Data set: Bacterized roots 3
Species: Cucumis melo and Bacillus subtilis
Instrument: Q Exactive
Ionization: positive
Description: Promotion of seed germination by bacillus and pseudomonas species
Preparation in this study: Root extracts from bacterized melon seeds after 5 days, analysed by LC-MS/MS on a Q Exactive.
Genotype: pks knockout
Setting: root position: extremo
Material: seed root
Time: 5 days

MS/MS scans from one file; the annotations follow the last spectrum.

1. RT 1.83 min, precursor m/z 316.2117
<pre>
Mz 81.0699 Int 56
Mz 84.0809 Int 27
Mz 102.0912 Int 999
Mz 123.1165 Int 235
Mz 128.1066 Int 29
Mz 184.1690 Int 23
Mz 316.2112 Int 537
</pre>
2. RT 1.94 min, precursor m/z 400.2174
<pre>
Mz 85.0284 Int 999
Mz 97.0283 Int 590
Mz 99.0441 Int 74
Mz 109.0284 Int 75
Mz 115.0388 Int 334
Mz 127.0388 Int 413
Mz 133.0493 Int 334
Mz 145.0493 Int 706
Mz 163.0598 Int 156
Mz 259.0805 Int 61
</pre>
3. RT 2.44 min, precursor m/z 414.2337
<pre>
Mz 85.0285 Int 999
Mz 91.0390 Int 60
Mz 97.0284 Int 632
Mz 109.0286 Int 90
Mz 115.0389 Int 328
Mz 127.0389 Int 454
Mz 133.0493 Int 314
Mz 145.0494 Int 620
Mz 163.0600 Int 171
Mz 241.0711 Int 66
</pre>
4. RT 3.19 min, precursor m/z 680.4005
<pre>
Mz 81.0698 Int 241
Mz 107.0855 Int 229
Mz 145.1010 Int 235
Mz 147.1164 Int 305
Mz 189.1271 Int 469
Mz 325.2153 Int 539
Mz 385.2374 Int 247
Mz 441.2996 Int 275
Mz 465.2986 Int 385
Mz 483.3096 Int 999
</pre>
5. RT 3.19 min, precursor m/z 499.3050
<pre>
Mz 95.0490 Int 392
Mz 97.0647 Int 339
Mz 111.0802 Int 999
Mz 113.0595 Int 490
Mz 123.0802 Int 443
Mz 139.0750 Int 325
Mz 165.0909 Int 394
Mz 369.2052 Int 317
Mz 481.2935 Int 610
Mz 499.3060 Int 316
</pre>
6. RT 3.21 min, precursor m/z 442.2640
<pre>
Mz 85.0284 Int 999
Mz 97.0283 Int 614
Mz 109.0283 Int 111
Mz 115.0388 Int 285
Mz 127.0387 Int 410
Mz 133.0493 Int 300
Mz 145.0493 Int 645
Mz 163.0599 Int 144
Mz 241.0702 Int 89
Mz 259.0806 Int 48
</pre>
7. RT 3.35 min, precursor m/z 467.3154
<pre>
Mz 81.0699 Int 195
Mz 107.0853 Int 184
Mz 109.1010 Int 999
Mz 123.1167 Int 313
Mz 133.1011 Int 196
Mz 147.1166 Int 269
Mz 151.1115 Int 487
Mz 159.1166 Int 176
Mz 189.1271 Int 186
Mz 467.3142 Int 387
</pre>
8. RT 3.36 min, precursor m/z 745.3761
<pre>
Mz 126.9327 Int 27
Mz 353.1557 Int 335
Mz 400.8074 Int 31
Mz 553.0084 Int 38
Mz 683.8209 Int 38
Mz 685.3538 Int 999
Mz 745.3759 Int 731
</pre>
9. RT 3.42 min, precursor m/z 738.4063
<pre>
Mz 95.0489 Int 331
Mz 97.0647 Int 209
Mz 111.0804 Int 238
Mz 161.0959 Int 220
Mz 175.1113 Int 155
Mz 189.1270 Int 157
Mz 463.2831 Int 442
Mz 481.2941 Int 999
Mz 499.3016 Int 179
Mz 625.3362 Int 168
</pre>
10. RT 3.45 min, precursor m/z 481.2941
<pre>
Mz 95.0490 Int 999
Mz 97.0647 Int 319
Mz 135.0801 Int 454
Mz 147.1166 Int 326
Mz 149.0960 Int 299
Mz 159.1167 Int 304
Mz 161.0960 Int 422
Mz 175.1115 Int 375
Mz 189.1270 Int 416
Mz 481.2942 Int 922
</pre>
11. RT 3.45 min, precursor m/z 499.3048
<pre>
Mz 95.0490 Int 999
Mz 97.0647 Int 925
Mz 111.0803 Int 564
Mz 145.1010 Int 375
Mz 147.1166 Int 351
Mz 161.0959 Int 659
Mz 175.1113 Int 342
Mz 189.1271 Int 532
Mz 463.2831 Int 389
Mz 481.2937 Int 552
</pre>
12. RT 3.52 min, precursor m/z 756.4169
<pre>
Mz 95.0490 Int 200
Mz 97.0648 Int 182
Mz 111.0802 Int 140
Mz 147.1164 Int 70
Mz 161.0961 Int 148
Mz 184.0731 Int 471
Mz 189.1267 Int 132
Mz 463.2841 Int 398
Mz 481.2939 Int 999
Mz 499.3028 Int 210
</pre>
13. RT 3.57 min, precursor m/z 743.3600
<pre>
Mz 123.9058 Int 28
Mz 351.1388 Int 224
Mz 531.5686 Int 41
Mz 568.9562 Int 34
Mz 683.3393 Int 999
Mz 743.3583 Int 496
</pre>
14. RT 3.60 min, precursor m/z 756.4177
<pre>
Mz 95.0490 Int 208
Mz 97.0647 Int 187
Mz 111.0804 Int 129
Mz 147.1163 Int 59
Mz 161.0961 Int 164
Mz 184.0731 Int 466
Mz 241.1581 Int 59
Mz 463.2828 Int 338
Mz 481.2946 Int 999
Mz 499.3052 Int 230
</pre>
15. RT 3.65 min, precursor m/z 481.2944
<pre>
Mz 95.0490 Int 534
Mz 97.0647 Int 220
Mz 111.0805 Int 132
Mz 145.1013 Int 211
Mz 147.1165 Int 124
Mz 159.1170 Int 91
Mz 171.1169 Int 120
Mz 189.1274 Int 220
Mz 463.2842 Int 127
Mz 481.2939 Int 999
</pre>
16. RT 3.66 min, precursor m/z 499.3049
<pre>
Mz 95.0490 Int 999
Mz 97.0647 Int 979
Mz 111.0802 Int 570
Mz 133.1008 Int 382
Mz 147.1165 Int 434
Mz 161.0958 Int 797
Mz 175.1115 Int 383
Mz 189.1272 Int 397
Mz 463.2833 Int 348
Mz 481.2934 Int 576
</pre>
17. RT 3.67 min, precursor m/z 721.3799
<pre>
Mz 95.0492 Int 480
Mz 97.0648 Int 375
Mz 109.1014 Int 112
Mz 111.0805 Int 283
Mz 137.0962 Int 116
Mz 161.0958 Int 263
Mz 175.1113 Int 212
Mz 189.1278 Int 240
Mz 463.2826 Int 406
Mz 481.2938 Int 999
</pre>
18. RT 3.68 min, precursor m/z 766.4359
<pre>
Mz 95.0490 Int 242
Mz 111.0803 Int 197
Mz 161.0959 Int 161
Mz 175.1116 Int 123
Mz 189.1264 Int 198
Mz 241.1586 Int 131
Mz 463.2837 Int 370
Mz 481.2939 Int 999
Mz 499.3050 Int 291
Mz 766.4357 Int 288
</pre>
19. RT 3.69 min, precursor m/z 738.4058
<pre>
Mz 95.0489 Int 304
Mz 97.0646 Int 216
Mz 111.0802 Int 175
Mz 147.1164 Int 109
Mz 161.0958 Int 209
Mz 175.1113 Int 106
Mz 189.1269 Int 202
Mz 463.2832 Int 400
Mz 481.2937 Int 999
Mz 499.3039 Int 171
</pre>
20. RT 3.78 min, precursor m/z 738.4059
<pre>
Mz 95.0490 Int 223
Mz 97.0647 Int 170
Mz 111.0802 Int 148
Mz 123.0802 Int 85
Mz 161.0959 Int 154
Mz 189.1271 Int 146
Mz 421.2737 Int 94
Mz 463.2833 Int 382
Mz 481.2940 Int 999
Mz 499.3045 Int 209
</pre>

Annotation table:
1 (316.2117): Ion C16H30NO5+, likely [M+H]+ of C16H29NO5; structure open. Likely class: Fatty Acyls.
Chance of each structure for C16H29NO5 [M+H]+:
  COC(=O)CCC(=O)OCCN1C(C)(C)CC(O)CC1(C)C: 0.11
  CC1(C)CC(OC(=O)CCCC(=O)O)CC(C)(C)N1CCO (in silico): 0.03
  COC(=O)CCC(=O)OC1CC(C)(C)N(CCO)C(C)(C)C1 (in silico): 0.03
  none of these: 0.83
Peak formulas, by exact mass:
  81.0699 C6H9+
  102.0912 C5H12NO+
  123.1165 C9H15+
  316.2112 C16H30NO5+ precursor
2 (400.2174): Ion C16H34NO10+, likely [M+NH4]+ of C16H30O10; structure open.
Chance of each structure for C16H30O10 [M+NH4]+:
  CC(C)CCOC1OC(COC2OCC(O)C(O)C2O)C(O)C(O)C1O: 0.13
  CCCCCOC1OC(COC2OCC(O)C(O)C2O)C(O)C(O)C1O (in silico): 0.07
  none of these: 0.80
Peak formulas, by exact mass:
  85.0284 C4H5O2+
  97.0283 C5H5O2+
  99.0441 C5H7O2+
  109.0284 C6H5O2+
  115.0388 C5H7O3+
  127.0388 C6H7O3+
  133.0493 C5H9O4+
  145.0493 C6H9O4+
  163.0598 C6H11O5+
3 (414.2337): Ion C17H36NO10+, likely [M+NH4]+ of C17H32O10; structure open.
Chance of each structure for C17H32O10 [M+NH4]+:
  hexyl 6-O-pentopyranosylhexopyranoside, CCCCCCOC1OC(COC2OCC(O)C(O)C2O)C(O)C(O)C1O: 0.42
  1-Hexanol arabinosylglucoside, CCCCCCOC1OC(COC2OC(CO)C(O)C2O)C(O)C(O)C1O: 0.09
  none of these: 0.49
Peak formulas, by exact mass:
  85.0285 C4H5O2+
  91.0390 C3H7O3+
  97.0284 C5H5O2+
  109.0286 C6H5O2+
  115.0389 C5H7O3+
  127.0389 C6H7O3+
  133.0493 C5H9O4+
  145.0494 C6H9O4+
  163.0600 C6H11O5+
4 (680.4005): Ion C36H58NO11+, likely [M+NH4]+ of C36H54O11; structure open.
Peak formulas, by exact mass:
  81.0698 C6H9+
  107.0855 C8H11+
  145.1010 C11H13+
  147.1164 C11H15+
  189.1271 C13H17O+
  325.2153 C22H29O2+
  385.2374 C24H33O4+
  441.2996 C28H41O4+
  483.3096 C30H43O5+
5 (499.3050): Composition C30H43O6+; not identified further.
Peak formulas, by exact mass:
  95.0490 C6H7O+
  97.0647 C6H9O+
  111.0802 C7H11O+
  113.0595 C6H9O2+
  123.0802 C8H11O+
  139.0750 C8H11O2+
  165.0909 C10H13O2+
  369.2052 C23H29O4+
  481.2935 C30H41O5+
  499.3060 C30H43O6+ precursor
6 (442.2640): 2-octoxy-6-[[(2S,3R,4S,5R)-3,4,5-trihydroxyoxan-2-yl]oxymethyl]oxane-3,4,5-triol, C19H36O10, [M+NH4]+, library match (level 2). SMILES CCCCCCCCOC1OC(COC2OCC(O)C(O)C2O)C(O)C(O)C1O Stereochemistry is not determined.
Peak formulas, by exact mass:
  85.0284 C4H5O2+
  97.0283 C5H5O2+
  109.0283 C6H5O2+
  115.0388 C5H7O3+
  127.0387 C6H7O3+
  133.0493 C5H9O4+
  145.0493 C6H9O4+
  163.0599 C6H11O5+
  241.0702 C11H13O6+
7 (467.3154): Composition C30H43O4+; not identified further.
Peak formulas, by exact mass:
  81.0699 C6H9+
  107.0853 C8H11+
  109.1010 C8H13+
  123.1167 C9H15+
  133.1011 C10H13+
  147.1166 C11H15+
  151.1115 C10H15O+
  159.1166 C12H15+
  189.1271 C13H17O+
  467.3142 C30H43O4+ precursor
8 (745.3761): Composition C38H58NaO13+; not identified further.
Chance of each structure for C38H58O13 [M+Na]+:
  Arvenin II, CC(=O)OC(C)(C)CCC(=O)C(C)(O)C1C(O)CC2(C)C3CC=C4C(CC(OC5OC(CO)C(O)C(O)C5O)C(=O)C4(C)C)C3(C)C(=O)CC12C: 0.13
  CC(=O)OC(C)(C)C=CC(=O)C(C)(O)C1C(O)CC2(C)C3CC=C4C(CC(OC5OC(CO)C(O)C(O)C5O)C(O)C4(C)C)C3(C)C(=O)CC12C: 0.11
  CC(=O)OC1CC2(C)C3CC=C4C(CC(OC5OC(CO)C(O)C(O)C5O)C(O)C4(C)C)C3(C)C(=O)CC2(C)C1C(C)(O)C(=O)C=CC(C)(C)O (in silico): 0.04
  none of these: 0.72
Peak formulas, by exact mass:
  353.1557 C16H26NaO7+
  685.3538 C36H54NaO11+
  745.3759 C38H58NaO13+ precursor
9 (738.4063): Formula C38H56O13, ion [M+NH4]+. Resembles Cucurbitacin B 2-O-beta-D-glucoside (CC(=O)OC(C)(C)C=CC(=O)C(C)(O)C1C(O)CC2(C)C3CC=C4C(CC(OC5OC(CO)C(O)C(O)C5O)C(=O)C4(C)C)C3(C)C(=O)CC12C) but not peak for peak; possibly an isomer.
Peak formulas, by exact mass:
  95.0489 C6H7O+
  97.0647 C6H9O+
  111.0804 C7H11O+
  161.0959 C11H13O+
  175.1113 C12H15O+
  189.1270 C13H17O+
  481.2941 C30H41O5+
10 (481.2941): Composition C30H41O5+; not identified further.
Peak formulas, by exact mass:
  95.0490 C6H7O+
  97.0647 C6H9O+
  135.0801 C9H11O+
  147.1166 C11H15+
  149.0960 C10H13O+
  159.1167 C12H15+
  161.0960 C11H13O+
  175.1115 C12H15O+
  189.1270 C13H17O+
  481.2942 C30H41O5+ precursor
11 (499.3048): Composition C30H43O6+; not identified further.
Peak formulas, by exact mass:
  95.0490 C6H7O+
  97.0647 C6H9O+
  111.0803 C7H11O+
  145.1010 C11H13+
  147.1166 C11H15+
  161.0959 C11H13O+
  175.1113 C12H15O+
  189.1271 C13H17O+
  463.2831 C30H39O4+
  481.2937 C30H41O5+
12 (756.4169): Level 4: C38H62NO14+.
Peak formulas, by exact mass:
  95.0490 C6H7O+
  97.0648 C6H9O+
  111.0802 C7H11O+
  147.1164 C11H15+
  161.0961 C11H13O+
  184.0731 C9H12O4+•
  189.1267 C13H17O+
  499.3028 C30H43O6+
13 (743.3600): Ion C38H56NaO13+, likely [M+Na]+ of C38H56O13; structure open.
Chance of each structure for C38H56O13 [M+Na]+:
  Cucurbitacin B 2-O-beta-D-glucoside, CC(=O)OC(C)(C)C=CC(=O)C(C)(O)C1C(O)CC2(C)C3CC=C4C(CC(OC5OC(CO)C(O)C(O)C5O)C(=O)C4(C)C)C3(C)C(=O)CC12C: 0.30
  CC(=O)OC(C)(C)CCC(=O)C(C)(O)C1C(OC2OC(CO)C(O)C(O)C2O)CC2(C)C3CC=C4C(C=C(O)C(=O)C4(C)C)C3(C)C(=O)CC12C: 0.09
  CC(=O)OC(C)(C)C=CC(=O)C(C)(O)C1C(O)CC2(C)C3CC=C4C(CC5OC6OC(CO)C(O)C(O)C6OC5(O)C4(C)C)C3(C)C(=O)CC12C: 0.06
  none of these: 0.55
Peak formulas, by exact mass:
  351.1388 C25H19O2+
  683.3393 C36H52NaO11+
  743.3583 C38H56NaO13+ precursor
14 (756.4177): The ion is best explained as C38H62NO14+.
Peak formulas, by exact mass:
  95.0490 C6H7O+
  97.0647 C6H9O+
  111.0804 C7H11O+
  147.1163 C11H15+
  161.0961 C11H13O+
  184.0731 C9H12O4+•
  241.1581 C17H21O+
  499.3052 C30H43O6+
15 (481.2944): Composition C30H41O5+; not identified further.
Peak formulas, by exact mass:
  95.0490 C6H7O+
  97.0647 C6H9O+
  111.0805 C7H11O+
  145.1013 C11H13+
  147.1165 C11H15+
  159.1170 C12H15+
  171.1169 C13H15+
  189.1274 C13H17O+
  463.2842 C30H39O4+
  481.2939 C30H41O5+ precursor
16 (499.3049): Composition C30H43O6+; not identified further. Likely class: Steroids and steroid derivatives.
Peak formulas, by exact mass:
  95.0490 C6H7O+
  97.0647 C6H9O+
  111.0802 C7H11O+
  133.1008 C10H13+
  147.1165 C11H15+
  161.0958 C11H13O+
  175.1115 C12H15O+
  189.1272 C13H17O+
  463.2833 C30H39O4+
  481.2934 C30H41O5+
17 (721.3799): Tentative: Cucurbitacin B 2-O-beta-D-glucoside (C38H56O13, [M+H]+), CC(=O)OC(C)(C)C=CC(=O)C(C)(O)C1C(O)CC2(C)C3CC=C4C(CC(OC5OC(CO)C(O)C(O)C5O)C(=O)C4(C)C)C3(C)C(=O)CC12C, or a close isomer.
Peak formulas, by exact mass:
  95.0492 C6H7O+
  97.0648 C6H9O+
  109.1014 C8H13+
  111.0805 C7H11O+
  137.0962 C9H13O+
  161.0958 C11H13O+
  175.1113 C12H15O+
  189.1278 C13H17O+
  463.2826 C30H39O4+
  481.2938 C30H41O5+
18 (766.4359): Level 3: related to the [M+NH4]+ ion of Cucurbitacin B 2-O-beta-D-glucoside, CC(=O)OC(C)(C)C=CC(=O)C(C)(O)C1C(O)CC2(C)C3CC=C4C(CC(OC5OC(CO)C(O)C(O)C5O)C(=O)C4(C)C)C3(C)C(=O)CC12C, with +C2H4 (+28.0313 Da). That gives C40H60O13 ([M+NH4]+). Treat the relationship as a lead only.
Peak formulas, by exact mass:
  95.0490 C6H7O+
  111.0803 C7H11O+
  161.0959 C11H13O+
  175.1116 C12H15O+
  189.1264 C13H17O+
  241.1586 C17H21O+
  481.2939 C30H41O5+
  499.3050 C30H43O6+
  766.4357 C40H64NO13+ precursor
19 (738.4058): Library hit: Cucurbitacin B 2-O-beta-D-glucoside; C38H56O13; [M+NH4]+; CC(=O)OC(C)(C)C=CC(=O)C(C)(O)C1C(O)CC2(C)C3CC=C4C(CC(OC5OC(CO)C(O)C(O)C5O)C(=O)C4(C)C)C3(C)C(=O)CC12C. Isomers are not excluded.
Peak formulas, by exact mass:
  95.0489 C6H7O+
  97.0646 C6H9O+
  111.0802 C7H11O+
  147.1164 C11H15+
  161.0958 C11H13O+
  175.1113 C12H15O+
  189.1269 C13H17O+
  481.2937 C30H41O5+
20 (738.4059): Level 3: C38H56O13 | [M+NH4]+ | Cucurbitacin B 2-O-beta-D-glucoside or isomer | CC(=O)OC(C)(C)C=CC(=O)C(C)(O)C1C(O)CC2(C)C3CC=C4C(CC(OC5OC(CO)C(O)C(O)C5O)C(=O)C4(C)C)C3(C)C(=O)CC12C.
Peak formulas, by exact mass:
  95.0490 C6H7O+
  97.0647 C6H9O+
  111.0802 C7H11O+
  123.0802 C8H11O+
  161.0959 C11H13O+
  189.1271 C13H17O+
  421.2737 C28H37O3+
  481.2940 C30H41O5+
